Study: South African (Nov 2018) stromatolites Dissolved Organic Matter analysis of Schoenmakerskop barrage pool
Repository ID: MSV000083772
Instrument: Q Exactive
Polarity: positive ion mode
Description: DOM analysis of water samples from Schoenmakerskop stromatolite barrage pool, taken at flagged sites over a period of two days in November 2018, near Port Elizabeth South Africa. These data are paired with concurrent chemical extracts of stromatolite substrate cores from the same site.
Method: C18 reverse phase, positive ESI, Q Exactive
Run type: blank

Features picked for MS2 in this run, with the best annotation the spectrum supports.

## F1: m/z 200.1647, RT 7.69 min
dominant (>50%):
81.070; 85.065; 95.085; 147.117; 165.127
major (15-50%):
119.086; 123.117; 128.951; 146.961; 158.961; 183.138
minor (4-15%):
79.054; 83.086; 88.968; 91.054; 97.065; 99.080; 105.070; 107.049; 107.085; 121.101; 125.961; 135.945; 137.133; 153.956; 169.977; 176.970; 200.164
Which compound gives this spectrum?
Composition C11H22NO2+; not identified further. Confidence 0.96.
Annotated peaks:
- 79.054 C6H7+ loss of C5H15NO2
- 81.070 C6H9+ loss of C5H13NO2
- 83.086 C6H11+ loss of C5H11NO2
- 85.065 C5H9O+ loss of C6H13NO
- 91.054 C7H7+ loss of C4H15NO2
- 95.085 C7H11+ loss of C4H11NO2
- 97.065 C6H9O+ loss of C5H13NO
- 99.080 C6H11O+ loss of C5H11NO
- 105.070 C8H9+ loss of C3H13NO2
- 107.049 C7H7O+ loss of C4H15NO
- 107.085 C8H11+ loss of C3H11NO2
- 119.086 C9H11+ loss of C2H11NO2
- 121.101 C9H13+ loss of C2H9NO2
- 123.117 C9H15+ loss of C2H7NO2
- 137.133 C10H17+ loss of CH5NO2
- 147.117 C11H15+ loss of 2 H2O + NH3
- 165.127 C11H17O+ loss of H2O + NH3
- 183.138 C11H19O2+ loss of NH3
- 200.164 precursor

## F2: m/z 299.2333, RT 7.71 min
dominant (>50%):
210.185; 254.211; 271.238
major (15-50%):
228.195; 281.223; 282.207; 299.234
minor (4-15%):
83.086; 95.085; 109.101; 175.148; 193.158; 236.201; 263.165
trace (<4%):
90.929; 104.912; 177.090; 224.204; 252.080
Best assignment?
Best ion formula, uncertain: C16H31N2O3+. Confidence 0.90.
Annotated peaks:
- 83.086 C6H11+
- 95.085 C7H11+
- 109.101 C8H13+ loss of C8H18N2O3
- 175.148 C13H19+ loss of C3H12N2O3
- 193.158 C13H21O+ loss of C3H10N2O2
- 210.185 C13H24NO+ loss of C3H7NO2
- 228.195 C13H26NO2+ loss of C3H5NO
- 236.201 C15H26NO+ loss of CH5NO2
- 254.211 C15H28NO2+ loss of CH3NO
- 271.238 C15H31N2O2+ loss of CO
- 281.223 C16H29N2O2+ loss of H2O
- 282.207 C16H28NO3+ loss of NH3
- 299.234 precursor

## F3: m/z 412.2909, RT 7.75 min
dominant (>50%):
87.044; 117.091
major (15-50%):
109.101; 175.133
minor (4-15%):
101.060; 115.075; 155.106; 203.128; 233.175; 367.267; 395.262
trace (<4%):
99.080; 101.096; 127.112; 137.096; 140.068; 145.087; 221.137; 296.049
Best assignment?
Likely formula C19H38O8 ([M+NH4]+, ion C19H42NO8+). Confidence 0.96.
Annotated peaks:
- 87.044 C4H7O2+
- 101.060 C5H9O2+
- 109.101 C8H13+
- 115.075 C6H11O2+
- 117.091 C6H13O2+
- 155.106 C9H15O2+
- 175.133 C9H19O3+
- 203.128 C10H19O4+
- 233.175 C12H25O4+ loss of C7H17NO4
Chance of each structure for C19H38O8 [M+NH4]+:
- CC(O)COC(C)COC(C)COC(C)COC(C)COC(C)COC=O (in silico) (14%)
- CC(COC(C)COC(C)COC(C)COC(C)COC(C)CO)OC=O (in silico) (6%)
- not listed (80%)

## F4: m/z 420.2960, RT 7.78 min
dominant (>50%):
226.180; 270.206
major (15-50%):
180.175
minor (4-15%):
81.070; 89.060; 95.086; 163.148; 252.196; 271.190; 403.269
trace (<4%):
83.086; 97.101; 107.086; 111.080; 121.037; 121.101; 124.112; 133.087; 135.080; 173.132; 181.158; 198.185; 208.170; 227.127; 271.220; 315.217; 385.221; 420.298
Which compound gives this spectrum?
Composition C21H42NO7+; not identified further. Likely class: Fatty Acyls. Confidence 0.99.
Annotated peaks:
- 81.070 C6H9+
- 89.060 C4H9O2+
- 95.086 C7H11+
- 163.148 C12H19+
- 180.175 C12H22N+
- 226.180 C13H24NO2+ loss of C8H18O5
- 270.206 C15H28NO3+ loss of C6H14O4
- 271.190 C15H27O4+ loss of C6H15NO3
- 403.269 C21H39O7+ loss of NH3
- 420.298 precursor

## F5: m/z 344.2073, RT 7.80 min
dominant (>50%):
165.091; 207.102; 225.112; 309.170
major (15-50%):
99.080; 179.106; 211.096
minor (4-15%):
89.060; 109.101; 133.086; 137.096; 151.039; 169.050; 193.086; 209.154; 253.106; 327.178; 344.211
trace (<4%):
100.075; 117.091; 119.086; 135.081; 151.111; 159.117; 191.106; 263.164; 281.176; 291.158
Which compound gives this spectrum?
Likely formula C17H26O6 ([M+NH4]+, ion C17H30NO6+). Confidence 0.99.
Annotated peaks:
- 89.060 C4H9O2+
- 99.080 C6H11O+
- 109.101 C8H13+
- 133.086 C6H13O3+
- 137.096 C9H13O+
- 151.039 C8H7O3+ loss of C9H23NO3
- 165.091 C10H13O2+ loss of C7H17NO4
- 169.050 C8H9O4+ loss of C9H21NO2
- 179.106 C11H15O2+ loss of C6H15NO4
- 209.154 C13H21O2+ loss of C4H9NO4
- 211.096 C11H15O4+ loss of C6H15NO2
- 225.112 C12H17O4+ loss of C5H13NO2
- 309.170 C17H25O5+ loss of H2O + NH3
- 344.211 precursor

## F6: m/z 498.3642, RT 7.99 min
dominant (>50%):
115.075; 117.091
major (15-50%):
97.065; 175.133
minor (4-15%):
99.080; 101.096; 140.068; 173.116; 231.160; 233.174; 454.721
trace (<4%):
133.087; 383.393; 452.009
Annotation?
Likely formula C24H48O9 ([M+NH4]+, ion C24H52NO9+). Confidence 0.92.
Annotated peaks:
- 97.065 C6H9O+
- 99.080 C6H11O+
- 101.096 C6H13O+
- 115.075 C6H11O2+
- 117.091 C6H13O2+
- 173.116 C9H17O3+
- 175.133 C9H19O3+
- 231.160 C12H23O4+
- 233.174 C12H25O4+

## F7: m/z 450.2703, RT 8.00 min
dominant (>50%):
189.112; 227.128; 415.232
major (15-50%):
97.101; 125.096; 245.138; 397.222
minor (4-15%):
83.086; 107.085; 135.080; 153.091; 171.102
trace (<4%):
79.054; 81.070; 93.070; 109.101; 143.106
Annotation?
Best ion formula, uncertain: C21H40NO9+.
Annotated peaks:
- 83.086 C6H11+
- 97.101 C7H13+
- 107.085 C8H11+
- 125.096 C8H13O+
- 135.080 C9H11O+
- 153.091 C9H13O2+
- 171.102 C9H15O3+
- 189.112 C9H17O4+
- 227.128 C12H19O4+
- 245.138 C12H21O5+
- 397.222 C21H33O7+ loss of 2 H2O + NH3
- 415.232 C21H35O8+ loss of H2O + NH3

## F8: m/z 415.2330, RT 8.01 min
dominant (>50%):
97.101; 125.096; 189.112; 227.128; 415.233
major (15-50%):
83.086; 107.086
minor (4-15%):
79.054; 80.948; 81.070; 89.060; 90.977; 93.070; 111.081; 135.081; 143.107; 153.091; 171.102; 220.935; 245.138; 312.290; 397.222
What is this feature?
Composition C21H35O8+; not identified further. Confidence 0.94.
Annotated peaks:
- 79.054 C6H7+
- 81.070 C6H9+
- 83.086 C6H11+
- 89.060 C4H9O2+
- 93.070 C7H9+
- 97.101 C7H13+
- 107.086 C8H11+
- 111.081 C7H11O+
- 125.096 C8H13O+
- 135.081 C9H11O+
- 143.107 C8H15O2+
- 153.091 C9H13O2+
- 171.102 C9H15O3+
- 189.112 C9H17O4+
- 227.128 C12H19O4+ loss of C9H16O4
- 245.138 C12H21O5+ loss of C9H14O3
- 397.222 C21H33O7+ loss of H2O
- 415.233 precursor

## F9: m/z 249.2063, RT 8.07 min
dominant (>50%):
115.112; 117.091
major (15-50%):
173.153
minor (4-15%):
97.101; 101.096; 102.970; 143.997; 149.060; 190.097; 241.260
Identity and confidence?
Likely formula C13H28O4 ([M+H]+, ion C13H29O4+). Likely class: Organooxygen compounds. Confidence 0.98.
Annotated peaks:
- 97.101 C7H13+ loss of C6H16O4
- 101.096 C6H13O+ loss of C7H16O3
- 115.112 C7H15O+ loss of C6H14O3
- 117.091 C6H13O2+ loss of C7H16O2
- 173.153 C10H21O2+ loss of C3H8O2
Chance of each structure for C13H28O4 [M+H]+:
- Tri(propylene glycol) butyl ether, CCCCOCC(C)OCC(C)OCC(C)O (30%)
- 2-[2-(2-butoxypropoxy)propoxy]propan-1-ol, CCCCOC(C)COC(C)COC(C)CO (8%)
- 1-[1-(2-butoxypropoxy)propan-2-yloxy]propan-2-ol, CCCCOC(C)COCC(C)OCC(C)O (4%)
- not listed (58%)

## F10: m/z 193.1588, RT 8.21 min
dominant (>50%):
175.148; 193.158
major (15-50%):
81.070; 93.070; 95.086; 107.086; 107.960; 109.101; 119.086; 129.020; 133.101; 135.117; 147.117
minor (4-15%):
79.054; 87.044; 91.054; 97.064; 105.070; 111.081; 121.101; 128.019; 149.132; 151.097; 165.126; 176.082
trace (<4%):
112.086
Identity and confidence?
Composition C13H21O+; not identified further. Possibly formed in the source. Confidence 1.00.
Annotated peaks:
- 79.054 C6H7+ loss of C7H14O
- 81.070 C6H9+ loss of C7H12O
- 91.054 C7H7+ loss of C6H14O
- 93.070 C7H9+ loss of C6H12O
- 95.086 C7H11+ loss of C6H10O
- 97.064 C6H9O+ loss of C7H12
- 105.070 C8H9+ loss of C5H12O
- 107.086 C8H11+ loss of C5H10O
- 109.101 C8H13+ loss of C5H8O
- 111.081 C7H11O+ loss of C6H10
- 119.086 C9H11+ loss of C4H10O
- 121.101 C9H13+ loss of C4H8O
- 133.101 C10H13+ loss of C3H8O
- 135.117 C10H15+ loss of C3H6O
- 147.117 C11H15+ loss of C2H6O
- 149.132 C11H17+ loss of C2H4O
- 165.126 C11H17O+ loss of C2H4
- 175.148 C13H19+ loss of H2O
- 193.158 precursor

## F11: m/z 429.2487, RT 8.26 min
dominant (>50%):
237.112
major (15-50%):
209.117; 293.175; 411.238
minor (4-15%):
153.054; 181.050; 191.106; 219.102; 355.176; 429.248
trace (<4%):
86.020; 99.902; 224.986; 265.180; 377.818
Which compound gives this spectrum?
Composition C22H37O8+; not identified further. Confidence 0.98.
Annotated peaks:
- 153.054 C8H9O3+
- 181.050 C9H9O4+
- 191.106 C12H15O2+
- 209.117 C12H17O3+
- 219.102 C13H15O3+
- 237.112 C13H17O4+ loss of C9H20O4
- 293.175 C17H25O4+ loss of C5H12O4
- 355.176 C18H27O7+ loss of C4H10O
- 411.238 C22H35O7+ loss of H2O
- 429.248 precursor

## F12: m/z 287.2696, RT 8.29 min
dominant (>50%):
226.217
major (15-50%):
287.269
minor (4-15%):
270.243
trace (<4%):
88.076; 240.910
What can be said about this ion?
Likely formula C16H34N2O2 ([M+H]+, ion C16H35N2O2+). Confidence 0.99.
Annotated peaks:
- 226.217 C14H28NO+ loss of C2H7NO
- 270.243 C16H32NO2+ loss of NH3
- 287.269 precursor
Chance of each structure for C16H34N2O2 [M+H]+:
- N-[2-(2-hydroxyethylamino)ethyl]dodecanamide, CCCCCCCCCCCC(=O)NCCNCCO (23%)
- not listed (77%)

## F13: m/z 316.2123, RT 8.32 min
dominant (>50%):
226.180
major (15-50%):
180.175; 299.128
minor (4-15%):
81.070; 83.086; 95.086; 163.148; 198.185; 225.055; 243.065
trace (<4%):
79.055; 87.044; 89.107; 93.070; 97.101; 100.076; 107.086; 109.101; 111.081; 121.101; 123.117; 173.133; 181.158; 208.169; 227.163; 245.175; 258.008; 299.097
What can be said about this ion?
Likely formula C16H29NO5 ([M+H]+, ion C16H30NO5+). Confidence 0.92.
Annotated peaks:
- 81.070 C6H9+
- 83.086 C6H11+
- 95.086 C7H11+
- 163.148 C12H19+ loss of C4H11NO5
- 180.175 C12H22N+ loss of C4H8O5
- 198.185 C12H24NO+ loss of C4H6O4
- 226.180 C13H24NO2+ loss of C3H6O3
Chance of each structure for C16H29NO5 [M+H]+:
- CC(NC(=O)CCCCCCCCCCCC(=O)O)C(=O)O (in silico) (19%)
- not listed (81%)

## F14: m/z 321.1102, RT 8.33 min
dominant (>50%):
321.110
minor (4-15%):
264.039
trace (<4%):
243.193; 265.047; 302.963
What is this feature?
Composition C18H18NaO4+; not identified further. Confidence 0.92.
Annotated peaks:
- 264.039 C14H9NaO4+•
- 265.047 C14H10NaO4+ loss of C4H8
- 321.110 precursor
Chance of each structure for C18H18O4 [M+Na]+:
- 2-[4-[(2-methylpropan-2-yl)oxy]benzoyl]benzoic acid, CC(C)(C)Oc1ccc(C(=O)c2ccccc2C(=O)O)cc1 (9%)
- CC(C)(C)Oc1cc(O)c(O)c2c1C(=O)c1ccccc1C2 (4%)
- not listed (87%)

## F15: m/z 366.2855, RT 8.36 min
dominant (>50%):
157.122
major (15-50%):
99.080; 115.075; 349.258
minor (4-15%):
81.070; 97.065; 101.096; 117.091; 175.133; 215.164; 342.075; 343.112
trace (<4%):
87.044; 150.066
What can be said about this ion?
Likely formula C18H36O6 ([M+NH4]+, ion C18H40NO6+). Confidence 0.96.
Annotated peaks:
- 81.070 C6H9+
- 97.065 C6H9O+
- 99.080 C6H11O+
- 101.096 C6H13O+
- 115.075 C6H11O2+
- 117.091 C6H13O2+
- 157.122 C9H17O2+
- 175.133 C9H19O3+ loss of C9H21NO3
- 349.258 C18H37O6+ loss of NH3
Chance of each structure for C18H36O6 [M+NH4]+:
- C=CCOCC(C)OCC(C)OCC(C)OCC(C)OCC(C)O (17%)
- CC1COC(C)COC(C)COC(C)COC(C)COC(C)CO1 (11%)
- 1,5,9,13,17,21-hexaoxacyclotetracosane, C1COCCCOCCCOCCCOCCCOCCCOC1 (7%)
- C=CCOC(C)COC(C)COC(C)COC(C)COC(C)CO (4%)
- not listed (61%)

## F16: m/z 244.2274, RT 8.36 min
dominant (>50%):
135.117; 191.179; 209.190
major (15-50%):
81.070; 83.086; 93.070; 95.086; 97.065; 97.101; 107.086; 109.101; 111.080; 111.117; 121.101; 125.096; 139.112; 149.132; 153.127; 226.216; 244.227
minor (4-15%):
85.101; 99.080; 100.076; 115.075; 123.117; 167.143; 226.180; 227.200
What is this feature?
Composition C14H30NO2+; not identified further. Confidence 1.00.
Annotated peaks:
- 81.070 C6H9+ loss of C8H21NO2
- 83.086 C6H11+ loss of C8H19NO2
- 85.101 C6H13+ loss of C8H17NO2
- 93.070 C7H9+ loss of C7H21NO2
- 95.086 C7H11+ loss of C7H19NO2
- 97.065 C6H9O+ loss of C8H21NO
- 97.101 C7H13+ loss of C7H17NO2
- 99.080 C6H11O+ loss of C8H19NO
- 100.076 C5H10NO+ loss of C9H20O
- 107.086 C8H11+ loss of C6H19NO2
- 109.101 C8H13+ loss of C6H17NO2
- 111.080 C7H11O+ loss of C7H19NO
- 111.117 C8H15+ loss of C6H15NO2
- 115.075 C6H11O2+ loss of C8H19N
- 121.101 C9H13+ loss of C5H17NO2
- 123.117 C9H15+ loss of C5H15NO2
- 125.096 C8H13O+ loss of C6H17NO
- 149.132 C11H17+ loss of C3H13NO2
- 167.143 C11H19O+ loss of C3H11NO
- 191.179 C14H23+ loss of 2 H2O + NH3
- 209.190 C14H25O+ loss of H2O + NH3
- 226.216 C14H28NO+ loss of H2O
- 227.200 C14H27O2+ loss of NH3
- 244.227 precursor

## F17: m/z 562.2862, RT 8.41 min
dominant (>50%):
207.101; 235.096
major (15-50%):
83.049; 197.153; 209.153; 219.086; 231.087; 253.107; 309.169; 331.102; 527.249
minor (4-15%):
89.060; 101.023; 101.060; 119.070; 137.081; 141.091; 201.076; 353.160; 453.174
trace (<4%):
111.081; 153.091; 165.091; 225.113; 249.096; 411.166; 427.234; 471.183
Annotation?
Likely formula C26H40O12 ([M+NH4]+, ion C26H44NO12+). Confidence 0.98.
Annotated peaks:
- 83.049 C5H7O+
- 89.060 C4H9O2+
- 101.023 C4H5O3+
- 101.060 C5H9O2+
- 119.070 C5H11O3+
- 137.081 C5H13O4+
- 141.091 C8H13O2+
- 197.153 C12H21O2+
- 201.076 C9H13O5+
- 207.101 C12H15O3+
- 209.153 C13H21O2+
- 219.086 C9H15O6+
- 231.087 C10H15O6+
- 235.096 C13H15O4+
- 253.107 C13H17O5+
- 309.169 C17H25O5+
- 331.102 C14H19O9+
- 353.160 C18H25O7+
- 527.249 C26H39O11+ loss of H2O + NH3

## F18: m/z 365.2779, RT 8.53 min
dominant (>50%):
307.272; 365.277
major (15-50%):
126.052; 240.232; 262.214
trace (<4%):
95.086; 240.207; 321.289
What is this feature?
[M+Na]+ of C19H38N2O3: Lauramidopropyl betaine, CCCCCCCCCCCC(=O)NCCC[N+](C)(C)CC(=O)[O-], or an isomer much like it. Likely class: Carboxylic acids and derivatives. Confidence 0.94.
Annotated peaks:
- 126.052 C4H9NNaO2+
- 240.232 C15H30NO+ loss of C4H8NNaO2
- 262.214 C15H29NNaO+ loss of C4H9NO2
- 307.272 C17H36N2NaO+ loss of C2H2O2
- 365.277 precursor
Chance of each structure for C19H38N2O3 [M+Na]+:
- Lauramidopropyl betaine, CCCCCCCCCCCC(=O)NCCC[N+](C)(C)CC(=O)[O-] (94%)
- not listed (6%)

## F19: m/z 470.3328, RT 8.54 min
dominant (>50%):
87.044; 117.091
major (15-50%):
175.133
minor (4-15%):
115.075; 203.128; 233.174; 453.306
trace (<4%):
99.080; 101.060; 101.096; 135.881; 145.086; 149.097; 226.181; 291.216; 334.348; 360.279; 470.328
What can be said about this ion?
Likely formula C22H44O9 ([M+NH4]+, ion C22H48NO9+). Confidence 0.97.
Annotated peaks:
- 87.044 C4H7O2+
- 115.075 C6H11O2+
- 117.091 C6H13O2+
- 175.133 C9H19O3+
- 203.128 C10H19O4+
- 233.174 C12H25O4+
- 453.306 C22H45O9+ loss of NH3
- 470.328 precursor

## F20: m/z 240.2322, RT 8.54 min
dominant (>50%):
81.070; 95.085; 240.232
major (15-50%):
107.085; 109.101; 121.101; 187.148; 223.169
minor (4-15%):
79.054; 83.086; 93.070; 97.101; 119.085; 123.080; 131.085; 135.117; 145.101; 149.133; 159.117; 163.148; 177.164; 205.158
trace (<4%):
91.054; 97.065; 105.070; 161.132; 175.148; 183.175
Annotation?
Composition C15H30NO+; not identified further. Confidence 0.99.
Annotated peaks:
- 79.054 C6H7+ loss of C9H23NO
- 81.070 C6H9+ loss of C9H21NO
- 83.086 C6H11+ loss of C9H19NO
- 93.070 C7H9+ loss of C8H21NO
- 95.085 C7H11+ loss of C8H19NO
- 97.101 C7H13+ loss of C8H17NO
- 107.085 C8H11+ loss of C7H19NO
- 109.101 C8H13+ loss of C7H17NO
- 119.085 C9H11+ loss of C6H19NO
- 121.101 C9H13+ loss of C6H17NO
- 123.080 C8H11O+ loss of C7H19N
- 163.148 C12H19+ loss of C3H11NO
- 177.164 C13H21+ loss of C2H9NO
- 240.232 precursor

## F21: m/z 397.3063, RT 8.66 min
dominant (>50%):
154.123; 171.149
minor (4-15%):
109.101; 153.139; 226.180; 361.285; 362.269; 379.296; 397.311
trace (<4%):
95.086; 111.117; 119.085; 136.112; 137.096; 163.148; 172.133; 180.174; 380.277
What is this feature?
Likely formula C22H40N2O4 ([M+H]+, ion C22H41N2O4+). Likely class: Fatty Acyls. Confidence 0.85.
Annotated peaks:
- 109.101 C8H13+
- 153.139 C9H17N2+
- 154.123 C9H16NO+
- 171.149 C9H19N2O+
- 226.180 C13H24NO2+ loss of C9H17NO2
- 361.285 C22H37N2O2+ loss of 2 H2O
- 362.269 C22H36NO3+ loss of H2O + NH3
- 379.296 C22H39N2O3+ loss of H2O
Chance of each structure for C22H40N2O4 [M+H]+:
- NC(=O)CC1(CNC(=O)CCCCCCCCCCCC(=O)O)CCCCC1 (in silico) (11%)
- not listed (89%)

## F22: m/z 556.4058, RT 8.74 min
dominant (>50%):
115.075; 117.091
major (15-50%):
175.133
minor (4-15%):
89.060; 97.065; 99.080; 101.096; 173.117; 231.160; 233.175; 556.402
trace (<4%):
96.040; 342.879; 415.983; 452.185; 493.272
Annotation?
Likely formula C27H54O10 ([M+NH4]+, ion C27H58NO10+). Confidence 0.96.
Annotated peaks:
- 89.060 C4H9O2+
- 97.065 C6H9O+
- 99.080 C6H11O+
- 101.096 C6H13O+
- 115.075 C6H11O2+
- 117.091 C6H13O2+
- 173.117 C9H17O3+
- 175.133 C9H19O3+
- 231.160 C12H23O4+
- 233.175 C12H25O4+
- 556.402 precursor
